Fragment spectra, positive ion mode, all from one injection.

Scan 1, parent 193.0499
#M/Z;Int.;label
193.050;440;C10H9O4+ (precursor)
175.076;283;
171.029;358;
165.091;111;
165.055;999;C9H9O3+
161.096;127;
161.059;121;
147.081;294;
137.060;197;C8H9O2+
133.101;215;
133.065;226;
131.099;127;
119.086;192;
119.049;101;C8H7O+
109.065;161;C7H9O+
105.070;262;C8H9+
95.049;105;C6H7O+
91.054;127;C7H7+
Call: The ion is C10H9O4+. RT 3.9 min.

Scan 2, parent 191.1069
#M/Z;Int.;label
191.107;726;C12H15O2+ (precursor)
173.096;178;C12H13O+
163.112;177;C11H15O+
161.096;36;
149.096;268;C10H13O+
145.101;487;
135.081;28;
131.086;999;
130.078;28;
129.070;32;
121.101;94;C9H13+
119.086;87;C9H11+
117.070;65;C9H9+
107.086;51;C8H11+
105.070;76;C8H9+
95.086;42;C7H11+
93.070;64;C7H9+
91.054;80;C7H7+
Call: The ion is C12H15O2+. May be an in-source fragment. RT 4.1 min.

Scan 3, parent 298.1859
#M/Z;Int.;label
281.160;197;C12H25O7+
280.120;41;
266.104;45;
252.123;26;
249.134;151;C11H21O6+
248.093;40;
238.107;24;
220.096;21;
177.112;27;
175.097;32;
161.081;138;C7H13O4+
133.086;123;C6H13O3+
131.070;155;C6H11O3+
128.071;21;
117.055;157;C5H9O3+
99.044;999;C5H7O2+
89.060;232;C4H9O2+
87.044;350;C4H7O2+
Call: C12H28NO7+; most likely C12H24O7 as [M+NH4]+. No structure assigned. RT 3.8 min.
Candidates for C12H24O7 [M+NH4]+, with the chance of each: COC(=O)CCOCCOCCOCCOCCO: 30% | COCCOC(=O)CCOCCOCCOCCO (in silico): 3% | not listed: 67%

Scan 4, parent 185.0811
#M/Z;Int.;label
185.081;599;C9H13O4+ (precursor)
171.065;404;C8H11O4+
167.070;27;
157.086;37;
153.055;120;C8H9O3+
139.075;24;
125.060;999;C7H9O2+
121.029;72;C7H5O2+
111.044;62;C6H7O2+
97.065;239;C6H9O+
83.049;45;C5H7O+
Call: The ion is C9H13O4+. RT 3.8 min.

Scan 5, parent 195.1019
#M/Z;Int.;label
195.102;473;C11H15O3+ (precursor)
177.091;117;C11H13O2+
167.071;106;C9H11O3+
163.076;72;C10H11O2+
153.091;999;C9H13O2+
153.055;127;C8H9O3+
149.096;157;C10H13O+
149.060;81;C9H9O2+
135.081;275;C9H11O+
135.044;129;C8H7O2+
125.096;206;C8H13O+
125.060;90;C7H9O2+
121.101;92;C9H13+
121.065;140;C8H9O+
107.086;162;C8H11+
93.070;138;C7H9+
89.060;93;
85.101;70;
Call: The ion is C11H15O3+. RT 3.9 min.

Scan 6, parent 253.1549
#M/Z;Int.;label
253.156;999;C13H21N2O3+ (precursor)
235.135;69;
235.060;51;
221.131;92;
221.045;90;
207.100;52;
207.029;67;
193.085;58;
193.050;120;
179.070;54;C10H11O3+
175.076;65;C11H11O2+
171.058;64;
147.081;57;C10H11O+
119.086;51;C9H11+
119.060;65;C7H7N2+
117.055;90;C5H9O3+
115.076;422;C6H11O2+
82.065;171;C5H8N+
Call: The ion is C13H21N2O3+. Another ion of the same compound would help confirm this. RT 4.0 min.

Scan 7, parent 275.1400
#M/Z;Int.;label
275.139;520;C15H19N2O3+ (precursor)
258.113;322;C15H16NO3+
257.128;65;C15H17N2O2+
231.149;36;
230.142;104;C14H18N2O+•
230.118;141;C14H16NO2+
229.134;999;C14H17N2O+
216.126;31;
212.107;35;
202.124;35;
202.087;137;C12H12NO2+
188.107;45;C12H14NO+
186.115;31;
164.071;42;C9H10NO2+
159.092;35;
138.092;130;C8H12NO+
138.055;147;C7H8NO2+
93.070;31;
Call: The ion is C15H19N2O3+. RT 3.9 min.

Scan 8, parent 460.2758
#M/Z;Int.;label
425.147;24;
407.131;26;
249.134;130;C11H21O6+
195.123;139;C8H19O5+
177.112;24;
161.081;88;C7H13O4+
133.086;65;C6H13O3+
117.055;114;C5H9O3+
99.044;999;C5H7O2+
89.060;133;C4H9O2+
Call: C19H42NO11+; most likely C19H38O11 as [M+NH4]+. No structure assigned. RT 4.1 min.
Candidates for C19H38O11 [M+NH4]+, with the chance of each: O=C(O)CCOCCOCCOCCOCCOCCOCCOCCOCCO: 20% | O=C(CCOCCOCCOCCOCCO)OCCOCCOCCOCCO (in silico): 15% | not listed: 65%

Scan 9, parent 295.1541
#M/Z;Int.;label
295.154;281;C16H23O5+ (precursor)
277.143;54;C16H21O4+
263.139;58;
221.081;345;C12H13O4+
193.086;115;C11H13O3+
181.122;310;C11H17O2+
179.070;178;C10H11O3+
175.076;81;C11H11O2+
163.112;999;C11H15O+
151.076;96;C9H11O2+
145.101;52;
137.060;64;C8H9O2+
125.060;261;C7H9O2+
121.101;50;C9H13+
115.039;282;C5H7O3+
97.029;68;C5H5O2+
95.049;46;C6H7O+
83.049;70;C5H7O+
Call: C16H23O5+; most likely C16H22O5 as [M+H]+. No structure assigned. RT 4.0 min.

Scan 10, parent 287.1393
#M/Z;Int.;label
287.139;550;C16H19N2O3+ (precursor)
270.113;999;C16H16NO3+
269.129;89;C16H17N2O2+
252.102;244;C16H14NO2+
243.150;170;C15H19N2O+
242.118;205;C15H16NO2+
241.134;85;C15H17N2O+
226.123;173;C15H16NO+
226.089;38;
224.107;272;C15H14NO+
211.099;91;
198.128;369;C14H16N+
198.092;101;C13H12NO+
196.112;44;C14H14N+
183.104;83;
169.087;95;C9H13O3+
153.055;93;C8H9O3+
125.060;72;C7H9O2+
Call: C16H19N2O3+; most likely C16H18N2O3 as [M+H]+. No structure assigned. RT 4.2 min.

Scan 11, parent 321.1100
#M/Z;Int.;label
321.108;999;C15H17N2O6+ (precursor)
303.132;96;
303.097;101;
303.014;101;
289.118;92;
286.071;48;C15H12NO5+
276.087;70;C14H14NO5+
275.103;199;C14H15N2O4+
261.088;275;C13H13N2O4+
261.040;48;C13H9O6+
260.092;132;C14H14NO4+
259.108;63;C14H15N2O3+
257.093;171;C14H13N2O3+
247.110;51;
233.094;91;
229.097;51;C13H13N2O2+
154.050;59;C7H8NO3+
144.066;71;C6H10NO3+
Call: The ion is C15H17N2O6+. RT 4.1 min.

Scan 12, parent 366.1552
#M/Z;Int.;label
366.156;706;C18H24NO7+ (precursor)
349.129;45;C18H21O7+
348.146;59;
348.109;23;
334.129;253;C17H20NO6+
331.117;25;
321.147;22;
320.151;28;
316.119;55;C17H18NO5+
306.136;25;
302.102;999;C16H16NO5+
288.124;40;
274.107;238;C15H16NO4+
260.092;401;C14H14NO4+
256.098;24;
125.060;22;
115.075;28;
101.060;77;C5H9O2+
Call: C18H24NO7+; most likely C18H23NO7 as [M+H]+. No structure assigned. RT 4.0 min.

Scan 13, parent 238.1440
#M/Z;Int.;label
238.144;999;C13H20NO3+ (precursor)
220.133;28;
220.097;44;
220.061;33;
206.118;594;C12H16NO2+
206.082;31;
192.101;27;
178.085;35;
178.049;38;
170.093;26;
164.107;28;C10H14NO+
164.070;32;C9H10NO2+
150.092;305;C9H12NO+
150.055;17;
136.076;32;C8H10NO+
121.065;53;C8H9O+
91.054;35;C7H7+
89.061;28;
Call: The ion is C13H20NO3+. RT 4.0 min.

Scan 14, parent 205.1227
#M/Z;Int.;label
205.123;168;C13H17O2+ (precursor)
187.136;392;
173.096;169;C12H13O+
160.125;566;C12H16+•
159.121;440;
159.081;116;C11H11O+
145.101;572;
145.065;100;C10H9O+
132.130;493;
131.126;578;
131.086;999;
117.070;158;C9H9+
113.042;97;
102.119;204;
101.116;130;
100.112;233;
96.089;106;
91.054;111;C7H7+
Call: The ion is C13H17O2+. RT 4.1 min.

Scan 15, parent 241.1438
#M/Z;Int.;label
241.143;131;C13H21O4+ (precursor)
223.133;341;C13H19O3+
205.123;59;C13H17O2+
183.102;155;C10H15O3+
181.122;97;C11H17O2+
181.086;30;
166.050;62;
165.091;34;
163.076;63;C10H11O2+
139.076;243;C8H11O2+
125.096;999;C8H13O+
107.086;308;C8H11+
107.049;284;C7H7O+
99.044;195;C5H7O2+
85.065;51;C5H9O+
85.029;31;
83.086;37;
83.049;40;
Call: C13H21O4+; most likely C13H20O4 as [M+H]+. No structure assigned. RT 4.0 min.

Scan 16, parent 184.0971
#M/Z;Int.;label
184.097;746;C9H14NO3+ (precursor)
166.086;294;C9H12NO2+
156.102;22;
152.070;34;
152.043;129;
138.092;268;C8H12NO+
124.076;999;C7H10NO+
122.097;52;C8H12N+
110.060;183;C6H8NO+
96.081;44;C6H10N+
Call: C9H14NO3+; most likely C9H13NO3 as [M+H]+. No structure assigned. RT 3.9 min.
Candidates for C9H13NO3 [M+H]+, with the chance of each: CC1(C)OC(=O)C2C(=O)NCCC21: 7% | O=C(O)CC12CCCN1C(=O)CC2 (in silico): 4% | not listed: 89%

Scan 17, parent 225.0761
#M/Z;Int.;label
225.076;999;C11H13O5+ (precursor)
210.052;57;C10H10O5+•
197.081;73;C10H13O4+
196.037;181;C9H8O5+•
193.050;155;C10H9O4+
193.014;71;
178.026;77;C9H6O4+•
165.091;80;
165.055;188;C9H9O3+
161.096;68;
155.070;83;C8H11O3+
155.034;348;C7H7O4+
147.081;63;C10H11O+
141.055;59;C7H9O3+
137.060;70;C8H9O2+
119.086;68;C9H11+
109.065;79;C7H9O+
100.112;76;
Call: The ion is C11H13O5+. RT 4.2 min.

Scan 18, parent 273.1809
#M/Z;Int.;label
273.182;201;C13H25N2O4+ (precursor)
256.155;999;C13H22NO4+
228.160;347;C12H22NO3+
224.128;804;C12H18NO3+
206.118;463;C12H16NO2+
205.087;56;
195.102;64;C11H15O3+
180.138;78;C11H18NO+
178.123;123;C11H16NO+
177.091;81;C11H13O2+
146.118;126;C7H16NO2+
129.091;370;C7H13O2+
128.071;185;C6H10NO2+
114.092;912;C6H12NO+
111.044;115;C6H7O2+
100.076;109;C5H10NO+
97.065;59;C6H9O+
96.081;526;C6H10N+
Call: C13H25N2O4+; most likely C13H24N2O4 as [M+H]+. No structure assigned. RT 4.2 min.
Candidates for C13H24N2O4 [M+H]+, with the chance of each: COC(=O)CCCCCNC(=O)CCCCC(N)=O (in silico): 19% | not listed: 81%

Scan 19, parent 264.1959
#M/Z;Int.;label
264.196;999;C16H26NO2+ (precursor)
246.112;45;
232.096;78;
229.107;59;
183.102;185;
169.086;39;
167.107;55;C10H15O2+
151.076;49;C9H11O2+
149.096;48;C10H13O+
147.081;873;C10H11O+
124.112;72;C8H14N+
121.101;159;C9H13+
119.086;111;C9H11+
118.050;61;
107.086;58;C8H11+
107.049;82;C7H7O+
98.096;49;C6H12N+
91.054;62;C7H7+
Call: The ion is C16H26NO2+. RT 4.2 min.

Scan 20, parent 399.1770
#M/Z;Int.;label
399.176;571;C18H27N2O8+ (precursor)
382.160;70;
367.151;999;C17H23N2O7+
364.147;64;
363.108;64;
349.139;107;
335.122;317;
323.161;412;C16H23N2O5+
317.108;89;
307.129;308;C15H19N2O5+
306.134;280;C16H20NO5+
305.150;253;C16H21N2O4+
291.134;116;C15H19N2O4+
289.119;215;C15H17N2O4+
275.102;133;
273.125;141;
257.091;97;
168.066;126;C8H10NO3+
Call: C18H27N2O8+; most likely C18H26N2O8 as [M+H]+. No structure assigned. RT 4.0 min.

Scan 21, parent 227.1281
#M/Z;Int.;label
209.117;107;C12H17O3+
177.091;319;C11H13O2+
171.065;157;C8H11O4+
169.086;216;C9H13O3+
167.107;348;C10H15O2+
167.071;138;C9H11O3+
153.055;363;C8H9O3+
149.096;373;C10H13O+
141.091;172;C8H13O2+
137.096;305;C9H13O+
135.081;148;C9H11O+
125.060;112;C7H9O2+
121.101;203;C9H13+
111.044;259;C6H7O2+
109.065;999;C7H9O+
107.086;545;C8H11+
100.112;348;
99.044;117;C5H7O2+
Call: C12H19O4+; most likely C12H18O4 as [M+H]+. No structure assigned. RT 4.2 min.

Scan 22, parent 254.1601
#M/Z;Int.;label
237.134;106;C10H21O6+
236.131;29;
236.091;41;
236.056;97;
209.129;36;
208.032;27;
204.030;26;
194.079;26;
176.034;82;
161.081;21;
148.039;26;
136.040;70;
117.055;999;C5H9O3+
103.076;511;C5H11O2+
Call: C10H24NO6+; most likely C10H20O6 as [M+NH4]+. No structure assigned. RT 3.9 min.
Candidates for C10H20O6 [M+NH4]+, with the chance of each: 2-[2-(2-methoxyethoxy)ethoxy]ethyl 2-methoxyacetate, COCCOCCOCCOC(=O)COC: 15% | methyl 2-[2-[2-(2-methoxyethoxy)ethoxy]ethoxy]acetate, COCCOCCOCCOCC(=O)OC: 13% | COCCOCCOCCOC(=O)C(C)O (in silico): 12% | not listed: 60%

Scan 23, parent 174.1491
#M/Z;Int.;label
174.150;50;C9H20NO2+ (precursor)
156.139;239;C9H18NO+
146.060;63;
139.112;999;C9H15O+
121.101;688;C9H13+
118.065;93;
114.128;60;C7H16N+
114.091;46;C6H12NO+
111.117;212;C8H15+
100.076;148;C5H10NO+
97.101;527;C7H13+
97.065;248;C6H9O+
95.086;234;C7H11+
93.070;360;C7H9+
86.060;99;C4H8NO+
83.049;117;C5H7O+
81.070;396;C6H9+
79.055;114;C6H7+
Call: The ion is C9H20NO2+. RT 4.1 min.

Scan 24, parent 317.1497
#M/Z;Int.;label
317.148;94;C17H21N2O4+ (precursor)
299.139;87;C17H19N2O3+
281.129;26;
257.129;26;
239.118;39;
162.055;851;C9H8NO2+
156.102;232;C8H14NO2+
155.094;375;
154.087;124;C8H12NO2+
140.071;132;C7H10NO2+
138.092;999;C8H12NO+
126.091;30;
120.045;21;
Call: The ion is C17H21N2O4+. RT 3.8 min.

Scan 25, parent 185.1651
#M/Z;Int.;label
185.165;999;C10H21N2O+ (precursor)
167.107;38;
153.091;50;
153.055;106;
125.096;49;C8H13O+
125.060;75;
121.101;32;C9H13+
111.080;27;C7H11O+
111.044;33;
109.065;30;
107.086;71;C8H11+
103.087;612;C4H11N2O+
97.065;33;C6H9O+
95.086;24;
93.070;34;C7H9+
85.065;25;C5H9O+
83.086;51;C6H11+
79.054;25;C6H7+
Call: The ion is C10H21N2O+. RT 4.2 min.

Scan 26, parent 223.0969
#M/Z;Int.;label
223.096;999;C12H15O4+ (precursor)
205.121;77;
205.084;97;
205.014;82;
191.070;122;C11H11O3+
177.127;81;
177.091;95;C11H13O2+
177.055;106;C10H9O3+
163.112;133;
163.075;248;C10H11O2+
151.040;157;C8H7O3+
149.096;90;C10H13O+
149.060;117;C9H9O2+
149.024;80;C8H5O3+
145.065;120;C10H9O+
135.081;128;C9H11O+
117.055;80;C5H9O3+
111.044;391;C6H7O2+
Call: The ion is C12H15O4+. RT 3.8 min.

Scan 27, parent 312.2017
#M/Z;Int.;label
312.202;110;C13H30NO7+ (precursor)
280.176;48;C12H26NO6+
263.149;77;C12H23O6+
203.091;59;
175.097;260;
161.081;26;
157.086;39;
143.071;45;C7H11O3+
131.071;69;C6H11O3+
129.055;35;
117.055;506;C5H9O3+
111.044;44;C6H7O2+
99.044;21;
89.060;64;C4H9O2+
87.044;999;C4H7O2+
85.029;33;
83.049;34;
Call: C13H30NO7+; most likely C13H26O7 as [M+NH4]+. No structure assigned. RT 4.0 min.

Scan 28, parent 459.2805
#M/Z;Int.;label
177.112;126;C8H17O4+ (*CCOCCOCCOCCO)
133.086;612;C6H13O3+ (*CCOCCOCCO)
131.071;28;
89.060;999;C4H9O2+ (*CCOCCO)
87.044;64;C4H7O2+
Call: C20H42O11, seen as [M+H]+; assigned to decaethylene glycol, OCCOCCOCCOCCOCCOCCOCCOCCOCCOCCO. Class: Organooxygen compounds. RT 4.1 min.
Candidates for C20H42O11 [M+H]+, with the chance of each: decaethylene glycol, OCCOCCOCCOCCOCCOCCOCCOCCOCCOCCO: 92% | not listed: 8%

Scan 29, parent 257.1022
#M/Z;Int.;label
257.102;505;C12H17O6+ (precursor)
225.102;99;
225.076;501;C11H13O5+
197.081;559;C10H13O4+
183.065;229;C9H11O4+
179.071;99;C10H11O3+
169.050;223;C8H9O4+
161.096;65;C11H13O+
155.070;245;C8H11O3+
151.039;320;C8H7O3+
141.055;295;C7H9O3+
123.044;999;C7H7O2+
116.107;122;
115.039;215;C5H7O3+
109.029;90;C6H5O2+
103.039;215;C4H7O3+
95.049;177;C6H7O+
81.034;208;C5H5O+
Call: The ion is C12H17O6+. RT 4.1 min.

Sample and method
Source given for the study: environmental samples
Instrument: Q Exactive
Sample: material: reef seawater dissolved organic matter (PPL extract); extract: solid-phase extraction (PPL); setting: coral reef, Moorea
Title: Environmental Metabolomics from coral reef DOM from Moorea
